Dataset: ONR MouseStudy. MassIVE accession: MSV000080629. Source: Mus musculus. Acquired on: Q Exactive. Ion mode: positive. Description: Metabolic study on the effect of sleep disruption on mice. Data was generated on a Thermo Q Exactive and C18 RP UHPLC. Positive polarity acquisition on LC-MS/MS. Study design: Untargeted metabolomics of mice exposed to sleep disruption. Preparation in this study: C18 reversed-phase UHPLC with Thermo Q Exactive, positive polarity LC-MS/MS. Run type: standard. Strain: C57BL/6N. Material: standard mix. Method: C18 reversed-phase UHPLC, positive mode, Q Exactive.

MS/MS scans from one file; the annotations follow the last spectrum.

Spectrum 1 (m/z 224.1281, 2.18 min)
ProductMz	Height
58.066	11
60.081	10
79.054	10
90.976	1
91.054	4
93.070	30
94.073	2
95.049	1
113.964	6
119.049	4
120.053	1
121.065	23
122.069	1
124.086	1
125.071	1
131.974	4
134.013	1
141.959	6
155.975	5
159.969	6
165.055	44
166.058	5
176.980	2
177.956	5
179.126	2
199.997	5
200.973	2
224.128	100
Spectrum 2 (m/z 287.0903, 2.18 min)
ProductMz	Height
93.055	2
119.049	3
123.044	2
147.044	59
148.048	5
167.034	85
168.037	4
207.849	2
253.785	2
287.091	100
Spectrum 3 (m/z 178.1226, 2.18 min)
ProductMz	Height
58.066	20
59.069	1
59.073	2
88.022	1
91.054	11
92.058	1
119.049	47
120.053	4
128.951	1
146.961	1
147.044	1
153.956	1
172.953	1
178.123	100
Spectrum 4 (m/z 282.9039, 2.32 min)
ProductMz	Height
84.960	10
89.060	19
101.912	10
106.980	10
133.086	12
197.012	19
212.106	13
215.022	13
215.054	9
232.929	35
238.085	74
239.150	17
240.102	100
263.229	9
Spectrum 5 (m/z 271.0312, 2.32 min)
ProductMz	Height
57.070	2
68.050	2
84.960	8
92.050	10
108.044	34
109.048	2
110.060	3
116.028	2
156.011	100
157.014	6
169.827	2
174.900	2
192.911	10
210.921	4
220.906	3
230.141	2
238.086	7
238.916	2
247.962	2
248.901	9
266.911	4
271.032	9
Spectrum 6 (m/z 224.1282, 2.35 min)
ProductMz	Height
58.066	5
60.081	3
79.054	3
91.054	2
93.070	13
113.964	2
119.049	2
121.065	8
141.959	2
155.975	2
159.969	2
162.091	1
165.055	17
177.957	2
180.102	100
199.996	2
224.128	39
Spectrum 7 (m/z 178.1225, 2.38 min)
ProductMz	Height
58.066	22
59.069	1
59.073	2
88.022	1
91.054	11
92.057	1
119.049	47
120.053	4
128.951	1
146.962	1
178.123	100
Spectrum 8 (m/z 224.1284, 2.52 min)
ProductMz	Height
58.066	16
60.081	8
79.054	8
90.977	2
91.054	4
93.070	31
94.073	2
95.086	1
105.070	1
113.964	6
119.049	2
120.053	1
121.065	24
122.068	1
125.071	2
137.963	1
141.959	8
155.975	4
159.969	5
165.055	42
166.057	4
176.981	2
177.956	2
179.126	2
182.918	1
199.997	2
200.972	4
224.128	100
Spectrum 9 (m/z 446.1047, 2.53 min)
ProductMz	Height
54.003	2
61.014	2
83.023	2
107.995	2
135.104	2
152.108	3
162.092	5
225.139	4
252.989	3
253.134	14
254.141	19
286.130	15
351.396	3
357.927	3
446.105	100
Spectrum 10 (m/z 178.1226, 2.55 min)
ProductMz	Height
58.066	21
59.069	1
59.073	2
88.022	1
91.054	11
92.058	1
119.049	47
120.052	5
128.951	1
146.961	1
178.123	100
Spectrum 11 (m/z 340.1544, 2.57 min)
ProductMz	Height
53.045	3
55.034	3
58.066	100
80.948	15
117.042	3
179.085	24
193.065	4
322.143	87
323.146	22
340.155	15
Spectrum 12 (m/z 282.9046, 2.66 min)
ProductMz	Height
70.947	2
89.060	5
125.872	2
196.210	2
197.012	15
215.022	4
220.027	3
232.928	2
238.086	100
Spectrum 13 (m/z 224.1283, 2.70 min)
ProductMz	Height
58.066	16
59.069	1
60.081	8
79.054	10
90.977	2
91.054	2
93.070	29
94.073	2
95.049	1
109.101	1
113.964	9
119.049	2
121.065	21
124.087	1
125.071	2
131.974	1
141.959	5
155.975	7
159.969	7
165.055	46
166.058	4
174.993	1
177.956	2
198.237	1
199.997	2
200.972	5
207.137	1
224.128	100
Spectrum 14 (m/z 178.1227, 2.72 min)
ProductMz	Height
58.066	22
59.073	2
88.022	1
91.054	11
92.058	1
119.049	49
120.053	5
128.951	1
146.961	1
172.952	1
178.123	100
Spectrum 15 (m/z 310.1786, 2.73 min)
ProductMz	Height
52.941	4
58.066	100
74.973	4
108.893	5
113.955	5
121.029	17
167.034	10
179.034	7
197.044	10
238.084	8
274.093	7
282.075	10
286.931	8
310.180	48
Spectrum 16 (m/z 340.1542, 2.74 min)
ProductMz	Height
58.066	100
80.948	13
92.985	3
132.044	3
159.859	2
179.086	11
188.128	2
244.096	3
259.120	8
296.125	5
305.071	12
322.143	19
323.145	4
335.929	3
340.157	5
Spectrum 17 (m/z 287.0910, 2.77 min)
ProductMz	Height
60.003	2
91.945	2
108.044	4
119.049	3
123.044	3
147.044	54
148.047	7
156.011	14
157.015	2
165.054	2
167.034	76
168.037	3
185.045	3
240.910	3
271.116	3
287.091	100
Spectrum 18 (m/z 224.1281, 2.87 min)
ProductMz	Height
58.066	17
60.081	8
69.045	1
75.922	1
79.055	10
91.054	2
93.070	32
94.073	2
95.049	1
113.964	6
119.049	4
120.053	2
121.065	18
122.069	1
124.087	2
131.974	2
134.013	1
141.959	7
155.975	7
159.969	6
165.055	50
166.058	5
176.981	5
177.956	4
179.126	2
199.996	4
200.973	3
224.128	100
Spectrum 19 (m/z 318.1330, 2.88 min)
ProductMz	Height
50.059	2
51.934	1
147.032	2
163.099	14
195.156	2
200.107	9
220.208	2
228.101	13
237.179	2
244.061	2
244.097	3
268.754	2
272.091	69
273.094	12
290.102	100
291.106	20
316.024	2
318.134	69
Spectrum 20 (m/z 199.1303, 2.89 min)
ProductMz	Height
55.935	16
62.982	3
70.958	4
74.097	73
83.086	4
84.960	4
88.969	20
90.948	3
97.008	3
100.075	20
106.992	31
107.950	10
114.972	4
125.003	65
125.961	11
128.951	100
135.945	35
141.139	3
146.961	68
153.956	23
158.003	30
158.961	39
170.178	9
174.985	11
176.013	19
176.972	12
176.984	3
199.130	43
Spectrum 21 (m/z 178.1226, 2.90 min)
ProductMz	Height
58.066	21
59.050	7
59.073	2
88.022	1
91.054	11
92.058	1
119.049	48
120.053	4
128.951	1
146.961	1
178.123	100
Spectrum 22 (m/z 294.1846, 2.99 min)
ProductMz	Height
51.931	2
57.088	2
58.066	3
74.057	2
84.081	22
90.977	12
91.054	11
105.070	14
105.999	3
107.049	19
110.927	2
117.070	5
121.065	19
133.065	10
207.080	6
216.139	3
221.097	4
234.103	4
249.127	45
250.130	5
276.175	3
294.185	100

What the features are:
1 (224.1281): Composition C12H18NO3+; not identified further.
Peak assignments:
  58.066 C3H8N+
  60.081 C3H10N+
  79.054 C6H7+
  91.054 C7H7+
  93.070 C7H9+
  119.049 C8H7O+
  121.065 C8H9O+
  165.055 C9H9O3+ loss of C3H9N
  224.128 C12H18NO3+ (precursor)
2 (287.0903): Sakuranetin, C16H14O5, [M+H]+, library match (level 2). SMILES COc1cc(O)c2c(c1)OC(c1ccc(O)cc1)CC2=O A positional isomer or stereoisomer could give the same spectrum. Class: Phenylpropanoids and polyketides > Flavonoids.
Peak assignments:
  119.049 C8H7O+
  123.044 C7H7O2+
  147.044 C9H7O2+
  167.034 C8H7O4+
  287.091 C16H15O5+ (precursor)
3 (178.1226): Composition C11H16NO+; not identified further. Likely class: Benzene and substituted derivatives.
Structure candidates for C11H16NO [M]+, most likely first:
  (3-formylphenyl)methyl-trimethylazanium, C[N+](C)(C)Cc1cccc(C=O)c1 (34%)
  (2-formylphenyl)methyl-trimethylazanium, C[N+](C)(C)Cc1ccccc1C=O (27%)
  trimethyl(phenacyl)azanium, C[N+](C)(C)CC(=O)c1ccccc1 (16%)
  (4-formylphenyl)methyl-trimethylazanium, C[N+](C)(C)Cc1ccc(C=O)cc1 (4%)
  none of these (19%)
Peak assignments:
  58.066 C3H8N+
  91.054 C7H7+ loss of C4H9NO
  119.049 C8H7O+ loss of C3H9N
  178.123 C11H16NO+ (precursor)
4 (282.9039): Unassigned.
5 (271.0312): C9H10N4O2S2, seen as [M+H]+; assigned to sulfamethizole, Cc1nnc(NS(=O)(=O)c2ccc(N)cc2)s1. Likely class: Benzene and substituted derivatives.
Structure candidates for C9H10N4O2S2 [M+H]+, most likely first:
  sulfamethizole, Cc1nnc(NS(=O)(=O)c2ccc(N)cc2)s1 (90%)
  none of these (10%)
Peak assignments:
  92.050 C6H6N+ (piece *c1ccc(N)cc1)
  108.044 C6H6NO+
  156.011 C6H6NO2S+ (piece *S(=O)(=O)c1ccc(N)cc1)
  271.032 C9H11N4O2S2+ (precursor)
6 (224.1282): Composition C12H18NO3+; not identified further.
Peak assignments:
  58.066 C3H8N+
  93.070 C7H9+
  121.065 C8H9O+
  165.055 C9H9O3+ loss of C3H9N
  180.102 C10H14NO2+ loss of C2H4O
  224.128 C12H18NO3+ (precursor)
7 (178.1225): Composition C11H16NO+; not identified further. Likely class: Benzene and substituted derivatives.
Structure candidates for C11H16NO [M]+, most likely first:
  (3-formylphenyl)methyl-trimethylazanium, C[N+](C)(C)Cc1cccc(C=O)c1 (34%)
  (2-formylphenyl)methyl-trimethylazanium, C[N+](C)(C)Cc1ccccc1C=O (27%)
  trimethyl(phenacyl)azanium, C[N+](C)(C)CC(=O)c1ccccc1 (16%)
  (4-formylphenyl)methyl-trimethylazanium, C[N+](C)(C)Cc1ccc(C=O)cc1 (4%)
  none of these (19%)
Peak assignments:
  58.066 C3H8N+
  91.054 C7H7+ loss of C4H9NO
  119.049 C8H7O+ loss of C3H9N
  178.123 C11H16NO+ (precursor)
8 (224.1284): Composition C12H18NO3+; not identified further.
Peak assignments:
  58.066 C3H8N+
  60.081 C3H10N+
  79.054 C6H7+
  91.054 C7H7+
  93.070 C7H9+
  119.049 C8H7O+
  121.065 C8H9O+
  165.055 C9H9O3+ loss of C3H9N
  224.128 C12H18NO3+ (precursor)
9 (446.1047): No annotation.
10 (178.1226): Composition C11H16NO+; not identified further. Likely class: Benzene and substituted derivatives.
Structure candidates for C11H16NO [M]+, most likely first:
  (3-formylphenyl)methyl-trimethylazanium, C[N+](C)(C)Cc1cccc(C=O)c1 (34%)
  (2-formylphenyl)methyl-trimethylazanium, C[N+](C)(C)Cc1ccccc1C=O (27%)
  trimethyl(phenacyl)azanium, C[N+](C)(C)CC(=O)c1ccccc1 (16%)
  (4-formylphenyl)methyl-trimethylazanium, C[N+](C)(C)Cc1ccc(C=O)cc1 (4%)
  none of these (19%)
Peak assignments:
  58.066 C3H8N+
  91.054 C7H7+ loss of C4H9NO
  119.049 C8H7O+ loss of C3H9N
  178.123 C11H16NO+ (precursor)
11 (340.1544): Composition C20H22NO4+; not identified further.
Peak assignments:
  58.066 C3H8N+
  179.085 C14H11+
  193.065 C14H9O+
  322.143 C20H20NO3+ loss of H2O
  340.155 C20H22NO4+ (precursor)
12 (282.9046): No confident match or formula.
13 (224.1283): Composition C12H18NO3+; not identified further.
Peak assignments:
  58.066 C3H8N+
  60.081 C3H10N+
  79.054 C6H7+
  91.054 C7H7+
  93.070 C7H9+
  119.049 C8H7O+
  121.065 C8H9O+
  165.055 C9H9O3+ loss of C3H9N
  224.128 C12H18NO3+ (precursor)
14 (178.1227): Composition C11H16NO+; not identified further. Likely class: Benzene and substituted derivatives.
Structure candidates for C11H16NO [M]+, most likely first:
  (3-formylphenyl)methyl-trimethylazanium, C[N+](C)(C)Cc1cccc(C=O)c1 (34%)
  (2-formylphenyl)methyl-trimethylazanium, C[N+](C)(C)Cc1ccccc1C=O (27%)
  trimethyl(phenacyl)azanium, C[N+](C)(C)CC(=O)c1ccccc1 (16%)
  (4-formylphenyl)methyl-trimethylazanium, C[N+](C)(C)Cc1ccc(C=O)cc1 (4%)
  none of these (19%)
Peak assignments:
  58.066 C3H8N+
  91.054 C7H7+ loss of C4H9NO
  119.049 C8H7O+ loss of C3H9N
  178.123 C11H16NO+ (precursor)
15 (310.1786): Composition C20H24NO2+; not identified further.
Peak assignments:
  58.066 C3H8N+
  121.029 C7H5O2+
  310.180 C20H24NO2+ (precursor)
16 (340.1542): Composition C20H22NO4+; not identified further.
Peak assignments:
  58.066 C3H8N+
  179.086 C14H11+
  322.143 C20H20NO3+ loss of H2O
  340.157 C20H22NO4+ (precursor)
17 (287.0910): Likely formula C16H14O5 ([M+H]+, ion C16H15O5+).
Structure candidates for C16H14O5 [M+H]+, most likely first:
  Sakuranetin, COc1cc(O)c2c(c1)OC(c1ccc(O)cc1)CC2=O (32%)
  none of these (68%)
Peak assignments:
  147.044 C9H7O2+
  167.034 C8H7O4+
  287.091 C16H15O5+ (precursor)
18 (224.1281): Composition C12H18NO3+; not identified further.
Peak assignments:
  58.066 C3H8N+
  60.081 C3H10N+
  79.055 C6H7+
  91.054 C7H7+
  93.070 C7H9+
  119.049 C8H7O+
  121.065 C8H9O+
  165.055 C9H9O3+ loss of C3H9N
  224.128 C12H18NO3+ (precursor)
19 (318.1330): Likely formula C17H19NO5 ([M+H]+, ion C17H20NO5+).
Peak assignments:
  163.099 C10H13NO+•
  200.107 C13H14NO+
  228.101 C14H14NO2+ loss of C3H6O3
  272.091 C15H14NO4+ loss of C2H6O
  290.102 C15H16NO5+ loss of C2H4
  318.134 C17H20NO5+ (precursor)
20 (199.1303): Not annotated.
21 (178.1226): Composition C11H16NO+; not identified further. Likely class: Benzene and substituted derivatives.
Structure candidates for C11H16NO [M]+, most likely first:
  (3-formylphenyl)methyl-trimethylazanium, C[N+](C)(C)Cc1cccc(C=O)c1 (34%)
  (2-formylphenyl)methyl-trimethylazanium, C[N+](C)(C)Cc1ccccc1C=O (27%)
  trimethyl(phenacyl)azanium, C[N+](C)(C)CC(=O)c1ccccc1 (16%)
  (4-formylphenyl)methyl-trimethylazanium, C[N+](C)(C)Cc1ccc(C=O)cc1 (4%)
  none of these (19%)
Peak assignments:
  58.066 C3H8N+
  59.050 C3H7O+
  91.054 C7H7+ loss of C4H9NO
  119.049 C8H7O+ loss of C3H9N
  178.123 C11H16NO+ (precursor)
22 (294.1846): Likely formula C20H23NO ([M+H]+, ion C20H24NO+). Likely class: Dibenzocycloheptenes.
Structure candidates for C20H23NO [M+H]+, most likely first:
  CN(C)CCC=C1c2ccccc2CCc2cc(O)ccc21 (22%)
  CN(C)CCC=C1c2ccccc2CCc2ccc(O)cc21 (10%)
  CN(C)CCC=C1c2ccccc2CCc2c(O)cccc21 (in silico) (3%)
  none of these (65%)
Peak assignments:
  58.066 C3H8N+
  84.081 C5H10N+
  91.054 C7H7+
  105.070 C8H9+
  107.049 C7H7O+
  117.070 C9H9+
  121.065 C8H9O+
  133.065 C9H9O+
  207.080 C15H11O+ loss of C5H13N
  216.139 C14H18NO+ loss of C6H6
  249.127 C18H17O+ loss of C2H7N
  276.175 C20H22N+ loss of H2O
  294.185 C20H24NO+ (precursor)
